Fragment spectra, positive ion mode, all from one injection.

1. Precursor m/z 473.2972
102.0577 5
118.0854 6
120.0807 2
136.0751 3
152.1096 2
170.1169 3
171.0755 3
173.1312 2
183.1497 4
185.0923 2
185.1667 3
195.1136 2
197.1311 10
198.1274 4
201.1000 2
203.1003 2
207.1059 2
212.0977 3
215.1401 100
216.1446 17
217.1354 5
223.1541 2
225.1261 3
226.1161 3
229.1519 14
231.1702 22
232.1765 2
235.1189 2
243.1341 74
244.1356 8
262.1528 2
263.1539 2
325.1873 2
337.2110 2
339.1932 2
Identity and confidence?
The ion is C22H41N4O7+. Observed at 3.2 min.
Annotated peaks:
243.1341 = C11H19N2O4+
231.1702 = C11H23N2O3+
217.1354 = C13H17N2O+
215.1401 = C10H19N2O3+
197.1311 = C15H17+
118.0854 = C5H12NO2+

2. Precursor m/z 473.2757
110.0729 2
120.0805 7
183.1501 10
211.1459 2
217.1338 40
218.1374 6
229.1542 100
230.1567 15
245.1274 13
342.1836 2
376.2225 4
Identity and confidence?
Ion C25H37N4O5+, likely [M+H]+ of C25H36N4O5; structure open. Class: Polypeptides. Observed at 3.4 min.
Annotated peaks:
376.2225 = C20H30N3O4+ (C5H7NO lost)
245.1274 = C14H17N2O2+
229.1542 = C11H21N2O3+
217.1338 = C13H17N2O+
183.1501 = C10H19N2O+
120.0805 = C8H10N+
Candidates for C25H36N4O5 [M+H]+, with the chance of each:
CCC(C)C(NC(=O)C1CCCN1C(=O)C(Cc1ccccc1)NC(=O)C1CCCN1)C(=O)O (in silico) 0.19
CC(C)CC(NC(=O)C1CCCN1C(=O)C(Cc1ccccc1)NC(=O)C1CCCN1)C(=O)O (in silico) 0.03
something else 0.78

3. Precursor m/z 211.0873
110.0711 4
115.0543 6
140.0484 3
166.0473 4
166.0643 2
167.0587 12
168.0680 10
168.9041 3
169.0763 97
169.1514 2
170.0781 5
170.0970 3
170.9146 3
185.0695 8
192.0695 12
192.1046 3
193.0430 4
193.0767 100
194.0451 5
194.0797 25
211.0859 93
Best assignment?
Tentative: 1-acetyl beta carboline (C13H10N2O, [M+H]+), CC(=O)c1nccc2c1[nH]c1ccccc12, or a close isomer. Compound class: Alkaloids and derivatives / Harmala alkaloids. Observed at 4.5 min.
Annotated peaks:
211.0859 = precursor
193.0767 = C13H9N2+ (H2O lost)
185.0695 = C11H9N2O+ (C2H2 lost)
169.0763 = C11H9N2+ (C2H2O lost)
166.0643 = C12H8N+ (CH3NO lost)

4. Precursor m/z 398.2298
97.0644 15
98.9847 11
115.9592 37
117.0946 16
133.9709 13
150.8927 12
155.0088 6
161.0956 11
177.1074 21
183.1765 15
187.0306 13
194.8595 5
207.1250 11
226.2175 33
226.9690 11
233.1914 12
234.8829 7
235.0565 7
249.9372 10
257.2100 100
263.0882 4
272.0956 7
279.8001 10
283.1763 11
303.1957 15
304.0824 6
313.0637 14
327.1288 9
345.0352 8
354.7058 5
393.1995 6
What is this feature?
Lipid: LPE 12:0 (C17H36NO7P, [M+H]+). Observed at 4.9 min.
Annotated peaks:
257.2100 = C15H29O3+
233.1914 = C16H25O+
226.2175 = C14H28NO+
161.0956 = C11H13O+
98.9847 = H4O4P+
97.0644 = C6H9O+

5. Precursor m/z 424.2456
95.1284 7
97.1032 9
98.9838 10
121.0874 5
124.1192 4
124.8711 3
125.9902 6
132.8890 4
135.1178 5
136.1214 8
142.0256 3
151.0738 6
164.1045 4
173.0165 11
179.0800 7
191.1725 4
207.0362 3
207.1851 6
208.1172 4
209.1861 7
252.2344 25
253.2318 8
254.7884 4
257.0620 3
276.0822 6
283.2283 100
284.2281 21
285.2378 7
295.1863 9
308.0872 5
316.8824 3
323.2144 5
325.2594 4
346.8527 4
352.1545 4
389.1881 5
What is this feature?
Fragments are those of a lysophosphatidylethanolamine. Mass fits LPE 14:1, C19H38NO7P, as [M+H]+. Observed at 5.1 min.
Annotated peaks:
352.1545 = C14H27NO7P+ (C5H12 lost)
283.2283 = C17H31O3+
252.2344 = C16H30NO+
135.1178 = C10H15+
98.9838 = H4O4P+

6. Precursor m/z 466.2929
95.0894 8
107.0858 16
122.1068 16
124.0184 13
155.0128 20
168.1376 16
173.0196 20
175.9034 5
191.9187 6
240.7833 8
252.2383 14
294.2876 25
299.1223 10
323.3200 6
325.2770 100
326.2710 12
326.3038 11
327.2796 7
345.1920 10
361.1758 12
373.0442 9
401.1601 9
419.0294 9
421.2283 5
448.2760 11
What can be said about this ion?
LPE 17:1, C22H44NO7P, [M+H]+; lysophosphatidylethanolamine by its class-specific fragments. Observed at 5.9 min.
Annotated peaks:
326.3038 = C20H40NO2+
326.2710 = C19H36NO3+
168.1376 = C10H18NO+
107.0858 = C8H11+

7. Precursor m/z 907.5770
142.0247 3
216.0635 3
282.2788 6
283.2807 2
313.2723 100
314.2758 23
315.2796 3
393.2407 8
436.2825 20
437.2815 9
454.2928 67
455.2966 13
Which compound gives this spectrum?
The ion is C42H89N2O14P2+. Class: Glycerophospholipids. Observed at 6.0 min.
Annotated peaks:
313.2723 = C19H37O3+
282.2788 = C18H36NO+

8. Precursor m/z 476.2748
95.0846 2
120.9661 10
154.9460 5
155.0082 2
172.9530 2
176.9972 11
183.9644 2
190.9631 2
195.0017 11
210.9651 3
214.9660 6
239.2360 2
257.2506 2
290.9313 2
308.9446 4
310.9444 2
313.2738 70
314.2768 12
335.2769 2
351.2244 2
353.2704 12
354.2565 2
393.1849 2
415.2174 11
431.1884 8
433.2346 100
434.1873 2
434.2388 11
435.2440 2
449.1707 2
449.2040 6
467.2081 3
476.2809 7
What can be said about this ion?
[M+Na]+ of C21H44NO7P. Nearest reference: LPE 16:0; the fit is partial. Class: lysophosphatidylethanolamine. Observed at 6.0 min.
Annotated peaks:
433.2346 = C19H39NaO7P+ (C2H5N lost)
313.2738 = C19H37O3+
195.0017 = C3H9NaO6P+

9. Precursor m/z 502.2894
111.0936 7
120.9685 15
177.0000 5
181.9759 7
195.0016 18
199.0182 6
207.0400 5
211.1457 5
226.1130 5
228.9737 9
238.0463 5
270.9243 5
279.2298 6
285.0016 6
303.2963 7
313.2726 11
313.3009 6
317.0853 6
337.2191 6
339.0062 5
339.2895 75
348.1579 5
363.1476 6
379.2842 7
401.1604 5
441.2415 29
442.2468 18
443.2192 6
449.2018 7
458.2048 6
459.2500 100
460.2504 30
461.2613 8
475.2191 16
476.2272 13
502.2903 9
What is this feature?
Ion C23H46NNaO7P+, likely [M+Na]+ of C23H46NO7P; structure open. Class: Glycerophospholipids. Observed at 6.1 min.
Annotated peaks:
502.2903 = precursor
461.2613 = C21H43NaO7P+ (C2H3N lost)
459.2500 = C21H41NaO7P+ (C2H5N lost)
443.2192 = C20H37NaO7P+ (C3H9N lost)
441.2415 = C21H39NaO6P+ (C2H7NO lost)
379.2842 = C21H40NaO4+
313.2726 = C19H37O3+
207.0400 = C5H13NaO5P+
195.0016 = C3H9NaO6P+
120.9685 = C2H2O4P+

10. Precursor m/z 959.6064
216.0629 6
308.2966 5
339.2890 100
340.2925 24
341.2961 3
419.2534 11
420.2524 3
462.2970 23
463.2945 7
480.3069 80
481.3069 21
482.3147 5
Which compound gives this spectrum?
The ion is C46H93N2O14P2+. Class: Glycerophospholipids. Observed at 6.1 min.
Annotated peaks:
339.2890 = C21H39O3+
308.2966 = C20H38NO+
216.0629 = C5H15NO6P+

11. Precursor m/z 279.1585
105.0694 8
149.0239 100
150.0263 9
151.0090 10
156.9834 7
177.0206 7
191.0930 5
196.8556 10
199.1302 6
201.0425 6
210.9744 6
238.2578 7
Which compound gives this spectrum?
Ion C16H23O4+, likely [M+H]+ of C16H22O4; structure open. Class: Benzene and substituted derivatives. Observed at 6.5 min.
Annotated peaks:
149.0239 = C8H5O3+
105.0694 = C8H9+
Candidates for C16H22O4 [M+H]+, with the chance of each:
Dibutyl phthalate, CCCCOC(=O)c1ccccc1C(=O)OCCCC 0.13
Diisobutyl phthalate, CC(C)COC(=O)c1ccccc1C(=O)OCC(C)C 0.04
Octyl hydrogen phthalate, CCCCCCCCOC(=O)c1ccccc1C(=O)O 0.03
something else 0.80

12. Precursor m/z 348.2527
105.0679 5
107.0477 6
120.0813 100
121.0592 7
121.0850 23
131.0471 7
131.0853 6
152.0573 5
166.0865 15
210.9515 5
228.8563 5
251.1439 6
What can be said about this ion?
The ion is C21H34NO3+. Class: Carboxylic acids and derivatives. Observed at 6.5 min.
Annotated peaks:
166.0865 = C9H12NO2+
131.0853 = C10H11+
120.0813 = C8H10N+

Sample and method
Source: Vibrio mediterranei
Mass spectrometer: maXis
Setting: 28 °C
Method: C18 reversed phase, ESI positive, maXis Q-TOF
Treatment: monoculture
Material: bacterial culture
Dataset: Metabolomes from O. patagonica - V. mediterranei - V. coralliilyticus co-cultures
